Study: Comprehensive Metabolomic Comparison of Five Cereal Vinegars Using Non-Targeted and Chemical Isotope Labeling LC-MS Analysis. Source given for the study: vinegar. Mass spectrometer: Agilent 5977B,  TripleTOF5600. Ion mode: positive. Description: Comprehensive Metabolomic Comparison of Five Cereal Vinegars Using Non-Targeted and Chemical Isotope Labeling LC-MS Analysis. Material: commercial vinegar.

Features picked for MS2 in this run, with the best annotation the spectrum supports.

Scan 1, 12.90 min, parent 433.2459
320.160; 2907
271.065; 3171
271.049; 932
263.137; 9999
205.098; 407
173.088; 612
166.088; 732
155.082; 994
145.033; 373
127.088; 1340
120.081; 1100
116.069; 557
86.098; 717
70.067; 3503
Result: Ion C22H33N4O5+, likely [M+H]+ of C22H32N4O5; structure open. Likely class: Polypeptides. Estimated probability 0.96.
Fragment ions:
  320.160: C16H22N3O4+
  263.137: C9H19N4O5+
  205.098: C11H13N2O2+
  155.082: C7H11N2O2+
  127.088: C6H11N2O+
  120.081: C8H10N+
Structure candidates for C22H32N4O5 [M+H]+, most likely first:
  CC(C)CC(N)C(=O)NCC(=O)N1CCCC1C(=O)NC(Cc1ccccc1)C(=O)O (in silico) (0.09)
  CCC(C)C(N)C(=O)NCC(=O)N1CCCC1C(=O)NC(Cc1ccccc1)C(=O)O (in silico) (0.05)
  not listed (0.86)

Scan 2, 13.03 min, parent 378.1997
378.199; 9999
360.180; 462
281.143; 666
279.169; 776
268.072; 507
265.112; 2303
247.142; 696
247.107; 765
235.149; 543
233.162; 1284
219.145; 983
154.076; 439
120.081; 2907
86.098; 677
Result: The ion is C17H29N3NaO5+. This ion alone may not settle the call. Estimated probability 0.98.
Fragment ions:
  378.199: precursor
  279.169: C13H24N2NaO3+ (C4H5NO2 lost)
  247.142: C12H20N2NaO2+
  247.107: C11H16N2NaO3+
  233.162: C12H22N2NaO+
  120.081: C8H10N+

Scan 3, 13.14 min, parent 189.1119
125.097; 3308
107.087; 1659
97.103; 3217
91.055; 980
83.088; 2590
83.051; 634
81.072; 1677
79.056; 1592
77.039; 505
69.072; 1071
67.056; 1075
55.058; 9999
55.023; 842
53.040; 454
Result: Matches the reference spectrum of Azelaic acid. Formula C9H16O4, ion [M+H]+, structure O=C(O)CCCCCCCC(=O)O. In shorthand, FA 9:1;O2. Isomers are not excluded.
Fragment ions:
  125.097: C8H13O+ (CH2O2 + H2O lost)
  91.055: C7H7+ (C2H10O4 lost)

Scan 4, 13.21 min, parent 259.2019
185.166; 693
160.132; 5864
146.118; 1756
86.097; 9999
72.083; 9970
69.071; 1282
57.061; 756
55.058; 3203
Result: Ion C13H27N2O3+, likely [M+H]+ of C13H26N2O3; structure open. Likely class: Carboxylic acids and derivatives. Estimated probability 0.97.
Fragment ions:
  185.166: C10H21N2O+ (C3H6O2 lost)
  160.132: C8H18NO2+ (C5H9NO lost)
  146.118: C7H16NO2+
  86.097: C5H12N+
Structure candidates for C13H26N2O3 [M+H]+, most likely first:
  CCOC(=O)C(NC(=O)C(N)C(C)CC)C(C)C (in silico) (0.17)
  not listed (0.83)

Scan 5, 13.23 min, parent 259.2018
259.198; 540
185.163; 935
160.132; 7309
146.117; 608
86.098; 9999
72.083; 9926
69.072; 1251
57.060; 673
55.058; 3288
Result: The ion is C13H27N2O3+. Possibly formed in the source. Estimated probability 0.96.
Fragment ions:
  160.132: C8H18NO2+ (C5H9NO lost)
  146.117: C7H16NO2+
  86.098: C5H12N+

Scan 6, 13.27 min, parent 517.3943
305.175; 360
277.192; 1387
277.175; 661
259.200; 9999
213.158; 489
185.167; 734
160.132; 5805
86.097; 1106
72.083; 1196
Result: The ion is C26H53N4O6+. Likely class: Carboxylic acids and derivatives. Estimated probability 0.99.
Fragment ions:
  277.192: C16H25N2O2+
  277.175: C12H25N2O5+
  259.200: C13H27N2O3+
  86.097: C5H12N+

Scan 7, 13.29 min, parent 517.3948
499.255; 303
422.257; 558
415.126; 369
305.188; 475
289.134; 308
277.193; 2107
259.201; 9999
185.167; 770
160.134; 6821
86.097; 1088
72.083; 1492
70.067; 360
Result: The ion is C26H53N4O6+. Likely class: Carboxylic acids and derivatives. Estimated probability 0.99.
Fragment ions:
  277.193: C16H25N2O2+
  259.201: C13H27N2O3+
  160.134: C8H18NO2+
  86.097: C5H12N+

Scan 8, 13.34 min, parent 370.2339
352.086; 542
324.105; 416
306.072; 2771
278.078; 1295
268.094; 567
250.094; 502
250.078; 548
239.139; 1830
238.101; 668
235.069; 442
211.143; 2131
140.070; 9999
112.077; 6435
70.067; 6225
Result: Ion C18H32N3O5+, likely [M+H]+ of C18H31N3O5; structure open. Estimated probability 0.96.
Fragment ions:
  239.139: C12H19N2O3+
  211.143: C11H19N2O2+
  140.070: C7H10NO2+
  112.077: C6H10NO+
Structure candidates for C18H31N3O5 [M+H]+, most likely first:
  CCC(C)C(NC(=O)C(NC(=O)C1CCCN1C(C)=O)C(C)C)C(=O)O (in silico) (0.09)
  CC(=O)N1CCCC1C(=O)NC(C(=O)NC(CC(C)C)C(=O)O)C(C)C (in silico) (0.05)
  not listed (0.86)

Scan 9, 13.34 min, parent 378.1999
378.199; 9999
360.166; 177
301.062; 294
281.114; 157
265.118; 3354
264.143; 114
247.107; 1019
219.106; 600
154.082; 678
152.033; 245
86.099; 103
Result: The ion is C17H29N3NaO5+. This ion alone may not settle the call. Estimated probability 0.98.
Fragment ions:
  378.199: precursor
  247.107: C11H16N2NaO3+
  154.082: C3H12N3O4+
  152.033: C5H7NNaO3+

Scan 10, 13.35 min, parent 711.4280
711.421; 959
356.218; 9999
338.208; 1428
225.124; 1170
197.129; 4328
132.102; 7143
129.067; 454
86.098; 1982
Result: The ion is C34H59N6O10+. Estimated probability 0.96.
Fragment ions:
  356.218: C17H30N3O5+
  338.208: C17H28N3O4+
  225.124: C11H17N2O3+
  197.129: C10H17N2O2+
  132.102: C6H14NO2+
  129.067: C5H9N2O2+
  86.098: C5H12N+

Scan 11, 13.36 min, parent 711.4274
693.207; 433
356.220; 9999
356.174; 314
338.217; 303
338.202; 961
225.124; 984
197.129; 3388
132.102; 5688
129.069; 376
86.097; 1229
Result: The ion is C34H59N6O10+. Estimated probability 0.96.
Fragment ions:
  338.202: C12H28N5O6+
  225.124: C11H17N2O3+
  197.129: C10H17N2O2+
  132.102: C6H14NO2+
  86.097: C5H12N+

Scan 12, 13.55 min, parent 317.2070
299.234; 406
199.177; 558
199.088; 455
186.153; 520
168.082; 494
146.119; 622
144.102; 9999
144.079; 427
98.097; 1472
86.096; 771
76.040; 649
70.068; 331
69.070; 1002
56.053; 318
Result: Ion C15H29N2O5+, likely [M+H]+ of C15H28N2O5; structure open. Likely class: Carboxylic acids and derivatives. Estimated probability 0.94.
Fragment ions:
  168.082: C12H10N+
  146.119: C7H16NO2+
  144.102: C7H14NO2+
  98.097: C6H12N+
  86.096: C5H12N+
  76.040: C2H6NO2+
  69.070: C5H9+

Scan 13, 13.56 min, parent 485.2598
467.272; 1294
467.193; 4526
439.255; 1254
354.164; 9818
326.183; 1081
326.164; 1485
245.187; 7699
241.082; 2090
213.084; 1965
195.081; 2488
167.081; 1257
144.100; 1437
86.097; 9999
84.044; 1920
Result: The ion is C22H37N4O8+. Likely class: Polypeptides. Estimated probability 0.96.
Fragment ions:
  439.255: C21H35N4O6+ (CH2O2 lost)
  326.183: C13H28NO8+
  326.164: C19H22N2O3+•
  245.187: C12H25N2O3+
  241.082: C10H13N2O5+
  213.084: C4H13N4O6+
  195.081: C14H11O+
  167.081: C8H11N2O2+
  86.097: C5H12N+
  84.044: C4H6NO+

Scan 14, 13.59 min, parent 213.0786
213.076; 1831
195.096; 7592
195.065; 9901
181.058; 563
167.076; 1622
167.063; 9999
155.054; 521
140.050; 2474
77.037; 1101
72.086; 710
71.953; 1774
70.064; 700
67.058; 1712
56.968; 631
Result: Unknown.

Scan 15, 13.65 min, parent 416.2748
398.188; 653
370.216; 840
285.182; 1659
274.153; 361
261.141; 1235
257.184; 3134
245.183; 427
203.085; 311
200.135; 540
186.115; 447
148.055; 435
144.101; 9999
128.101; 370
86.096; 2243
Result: Ion C20H38N3O6+, likely [M+H]+ of C20H37N3O6; structure open. Estimated probability 0.90.
Fragment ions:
  285.182: C14H25N2O4+
  144.101: C7H14NO2+
  86.096: C5H12N+

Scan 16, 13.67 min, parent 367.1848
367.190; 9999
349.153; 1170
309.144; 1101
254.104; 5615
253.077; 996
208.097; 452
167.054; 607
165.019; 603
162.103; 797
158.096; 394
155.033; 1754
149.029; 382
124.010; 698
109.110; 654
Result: No confident match or formula.

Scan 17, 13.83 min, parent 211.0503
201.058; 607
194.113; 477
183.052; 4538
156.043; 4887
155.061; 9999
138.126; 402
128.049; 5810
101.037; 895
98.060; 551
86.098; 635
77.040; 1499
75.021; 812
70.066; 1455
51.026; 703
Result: The ion is C12H7N2O2+. This ion alone may not settle the call. Estimated probability 0.98.
Fragment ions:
  155.061: C10H7N2+ (C2O2 lost)
  128.049: C9H6N+ (C3HNO2 lost)

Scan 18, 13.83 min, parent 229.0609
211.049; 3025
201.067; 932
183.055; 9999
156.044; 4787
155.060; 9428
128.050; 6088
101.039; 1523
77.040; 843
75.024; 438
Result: The ion is C12H9N2O3+. Estimated probability 1.00.
Fragment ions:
  201.067: C11H9N2O2+ (CO lost)
  183.055: C11H7N2O+ (CH2O2 lost)
  156.044: C10H6NO+ (C2H3NO2 lost)
  155.060: C10H7N2+ (C2H2O3 lost)
  128.050: C9H6N+
  101.039: C8H5+

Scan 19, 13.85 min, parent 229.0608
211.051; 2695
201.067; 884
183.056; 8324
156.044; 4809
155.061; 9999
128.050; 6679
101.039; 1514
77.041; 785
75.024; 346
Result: The ion is C12H9N2O3+. Estimated probability 1.00.
Fragment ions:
  211.051: C12H7N2O2+ (H2O lost)
  201.067: C11H9N2O2+ (CO lost)
  183.056: C11H7N2O+ (CH2O2 lost)
  156.044: C10H6NO+ (C2H3NO2 lost)
  155.061: C10H7N2+ (C2H2O3 lost)
  128.050: C9H6N+
  101.039: C8H5+

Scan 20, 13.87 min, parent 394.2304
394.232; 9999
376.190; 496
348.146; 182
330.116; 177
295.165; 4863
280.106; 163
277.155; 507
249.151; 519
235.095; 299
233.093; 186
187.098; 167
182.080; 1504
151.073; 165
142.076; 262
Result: Ion C18H33N3NaO5+, likely [M+Na]+ of C18H33N3O5; structure open. This ion alone may not settle the call. Estimated probability 0.90.
Fragment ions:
  394.232: precursor
  277.155: C15H21N2O3+
  235.095: C11H16NaO4+
  182.080: C7H13NNaO3+

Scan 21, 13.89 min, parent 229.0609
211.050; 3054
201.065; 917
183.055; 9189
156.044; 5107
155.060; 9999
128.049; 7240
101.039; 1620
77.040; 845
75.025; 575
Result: The ion is C12H9N2O3+. Estimated probability 1.00.
Fragment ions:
  211.050: C12H7N2O2+ (H2O lost)
  201.065: C11H9N2O2+ (CO lost)
  183.055: C11H7N2O+ (CH2O2 lost)
  156.044: C10H6NO+ (C2H3NO2 lost)
  155.060: C10H7N2+ (C2H2O3 lost)
  128.049: C9H6N+
  101.039: C8H5+
  77.040: C6H5+

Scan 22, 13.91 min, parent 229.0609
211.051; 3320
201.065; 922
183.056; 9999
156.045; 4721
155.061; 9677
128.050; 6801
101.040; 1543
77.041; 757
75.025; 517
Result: The ion is C12H9N2O3+. Estimated probability 1.00.
Fragment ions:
  211.051: C12H7N2O2+ (H2O lost)
  183.056: C11H7N2O+ (CH2O2 lost)
  156.045: C10H6NO+ (C2H3NO2 lost)
  155.061: C10H7N2+ (C2H2O3 lost)
  128.050: C9H6N+
  101.040: C8H5+

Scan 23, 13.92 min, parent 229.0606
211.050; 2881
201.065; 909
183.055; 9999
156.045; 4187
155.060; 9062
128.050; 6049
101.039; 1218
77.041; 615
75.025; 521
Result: The ion is C12H9N2O3+. Estimated probability 1.00.
Fragment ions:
  211.050: C12H7N2O2+ (H2O lost)
  201.065: C11H9N2O2+ (CO lost)
  183.055: C11H7N2O+ (CH2O2 lost)
  156.045: C10H6NO+ (C2H3NO2 lost)
  155.060: C10H7N2+ (C2H2O3 lost)
  128.050: C9H6N+
  101.039: C8H5+

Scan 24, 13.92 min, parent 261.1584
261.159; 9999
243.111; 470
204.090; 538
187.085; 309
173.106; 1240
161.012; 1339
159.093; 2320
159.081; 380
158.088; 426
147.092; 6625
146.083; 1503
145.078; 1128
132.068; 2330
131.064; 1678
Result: The ion is C15H21N2O2+. Estimated probability 0.99.
Fragment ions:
  261.159: precursor
  173.106: C11H13N2+ (C4H8O2 lost)
  159.093: C10H11N2+
  159.081: C11H11O+
  147.092: C9H11N2+
  146.083: C9H10N2+•
  132.068: C8H8N2+•

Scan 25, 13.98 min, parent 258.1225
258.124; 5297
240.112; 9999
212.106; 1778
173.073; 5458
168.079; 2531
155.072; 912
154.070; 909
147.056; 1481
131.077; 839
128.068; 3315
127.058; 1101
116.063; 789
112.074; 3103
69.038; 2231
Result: No annotation.

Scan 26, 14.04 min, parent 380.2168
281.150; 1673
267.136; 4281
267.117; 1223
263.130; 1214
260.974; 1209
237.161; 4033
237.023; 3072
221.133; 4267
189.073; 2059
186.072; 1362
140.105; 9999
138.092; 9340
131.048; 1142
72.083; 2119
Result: No confident match or formula.

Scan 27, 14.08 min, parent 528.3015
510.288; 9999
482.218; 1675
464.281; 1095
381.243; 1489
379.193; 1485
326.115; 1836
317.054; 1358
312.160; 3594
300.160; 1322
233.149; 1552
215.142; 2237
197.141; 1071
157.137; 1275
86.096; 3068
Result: Unassigned.

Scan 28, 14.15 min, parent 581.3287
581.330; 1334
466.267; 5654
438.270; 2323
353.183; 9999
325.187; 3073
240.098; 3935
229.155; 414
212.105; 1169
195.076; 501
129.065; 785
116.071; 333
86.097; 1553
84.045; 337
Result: Ion C27H45N6O8+, likely [M+H]+ of C27H44N6O8; structure open. Likely class: Polypeptides. Estimated probability 0.99.
Fragment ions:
  581.330: precursor
  466.267: C22H36N5O6+
  438.270: C21H36N5O5+
  353.183: C16H25N4O5+
  240.098: C10H14N3O4+
  229.155: C11H21N2O3+
  195.076: C9H11N2O3+
  129.065: C5H9N2O2+
  86.097: C5H12N+

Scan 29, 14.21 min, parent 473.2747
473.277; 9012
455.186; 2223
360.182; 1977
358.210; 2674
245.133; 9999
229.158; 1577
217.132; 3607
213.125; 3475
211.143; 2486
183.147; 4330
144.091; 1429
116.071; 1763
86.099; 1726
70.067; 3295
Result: Ion C25H37N4O5+, likely [M+H]+ of C25H36N4O5; structure open. Likely class: Polypeptides. Estimated probability 0.91.
Fragment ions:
  473.277: precursor
  360.182: C20H26NO5+
  245.133: C19H17+
  217.132: C13H17N2O+
  213.125: C10H17N2O3+
  116.071: C5H10NO2+
Structure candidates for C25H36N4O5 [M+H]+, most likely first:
  CC(C)CC(N)C(=O)N1CCCC1C(=O)NC(Cc1ccccc1)C(=O)N1CCCC1C(=O)O (in silico) (0.12)
  CCC(C)C(N)C(=O)N1CCCC1C(=O)NC(Cc1ccccc1)C(=O)N1CCCC1C(=O)O (in silico) (0.06)
  not listed (0.82)

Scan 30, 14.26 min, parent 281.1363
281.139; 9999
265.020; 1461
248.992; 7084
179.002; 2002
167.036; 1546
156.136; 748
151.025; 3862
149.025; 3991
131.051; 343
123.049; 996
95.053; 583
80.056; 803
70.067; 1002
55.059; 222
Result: No confident match or formula.
